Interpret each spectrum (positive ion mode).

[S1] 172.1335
strong (>30%): 74.060 [C3H8NO+ loss of C6H10O] 99.081 [C6H11O+ loss of C3H7NO]
medium (5-30%): 58.066 [C3H8N+] 100.084 100.112 [C6H14N+ loss of C3H4O2] 114.092 [C6H12NO+ loss of C3H6O] 130.967 142.147 148.977 172.133 [C9H18NO2+ precursor]
weak (<5%): 84.960 98.097 101.116 128.144 [C8H18N+ loss of CO2]
ID: Composition C9H18NO2+; not identified further. May be an in-source fragment. RT 130 s.

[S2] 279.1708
strong (>30%): 120.081 [C8H10N+]
medium (5-30%): 80.948 86.097 [C5H12N+] 121.084
weak (<5%): 82.945 90.977 132.102 [C6H14NO2+] 149.024 216.951 279.171 [C15H23N2O3+ precursor]
ID: Neutral formula C15H22N2O3 ([M+H]+); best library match H-Phe-Leu-OH, SMILES c1(CC(N)C(=O)NC(CC(C)C)C(=O)O)ccccc1. The spectrum does not separate it from Phenylalanylisoleucine (CCC(C)C(NC(=O)C(N)Cc1ccccc1)C(=O)O). RT 157 s.

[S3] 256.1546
strong (>30%): 93.070 [C7H9+] 105.018 [C3H5O4+] 135.117 [C10H15+] 239.128 [C13H19O4+ loss of NH3]
medium (5-30%): 84.960 136.121 140.069 240.132
weak (<5%): 80.948 86.952 89.060 112.015 125.015 232.929
ID: Composition C13H22NO4+; not identified further. RT 174 s.

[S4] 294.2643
strong (>30%): 71.086 [C5H11+] 89.060 90.977 151.097 [C6H15O4+]
medium (5-30%): 57.070 [C4H9+] 69.070 [C5H9+] 80.948 83.086 [C6H11+] 85.101 [C6H13+] 133.086 158.964 253.228 277.217 277.238 [C15H33O4+ loss of NH3]
ID: Ion C15H36NO4+, likely [M+NH4]+ of C15H32O4; structure open. RT 305 s.
Structure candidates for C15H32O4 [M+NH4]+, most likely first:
  2-[2-(2-nonoxyethoxy)ethoxy]ethanol, CCCCCCCCCOCCOCCOCCO (0.49)
  2-[2-[2-(7-methyloctoxy)ethoxy]ethoxy]ethanol, CC(C)CCCCCCOCCOCCOCCO (0.04)
  2-[2-[2-(6-methyloctoxy)ethoxy]ethoxy]ethanol, CCC(C)CCCCCOCCOCCOCCO (0.04)
  not listed (0.43)

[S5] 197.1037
strong (>30%): 110.072 [C5H8N3+ loss of C3H5NO2] 111.092 [C6H11N2+ loss of C2H2N2O2] 112.087 [C5H10N3+ loss of C3H3NO2] 113.082 [C4H9N4+ loss of C4H4O2] 137.083 [C6H9N4+ loss of C2H4O2] 151.098 [C7H11N4+ loss of CH2O2] 153.139 155.093 [C6H11N4O+ loss of C2H2O] 179.093 [C8H11N4O+ loss of H2O]
medium (5-30%): 59.061 [C2H7N2+] 85.076 [C4H9N2+] 97.076 [C5H9N2+] 138.103 [C7H12N3+ loss of CHNO2] 153.114 [C7H13N4+ loss of CO2]
ID: Tentative composition C8H13N4O2+. RT 463 s.

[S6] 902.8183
strong (>30%): 55.055 [C4H7+] 67.055 [C5H7+] 69.070 [C5H9+] 81.070 [C6H9+] 83.086 [C6H11+] 95.086 [C7H11+] 97.101 [C7H13+] 109.101 [C8H13+] 121.101 [C9H13+] 135.117 [C10H15+] 265.253 [C18H33O+] 603.536 [C39H71O4+]
medium (5-30%): 93.070 [C7H9+] 107.086 [C8H11+]
ID: Level 3: TG 54:3 | C57H104O6 | [M+NH4]+. Only the total of carbons and double bonds is known. RT 486 s.

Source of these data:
Species: Homo sapiens
Instrument: Q Exactive
Study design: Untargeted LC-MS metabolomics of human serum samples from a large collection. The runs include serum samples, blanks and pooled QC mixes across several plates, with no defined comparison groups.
Sample metadata: material: serum
Title: U19 T1000 Serum Untargeted Metabolomics
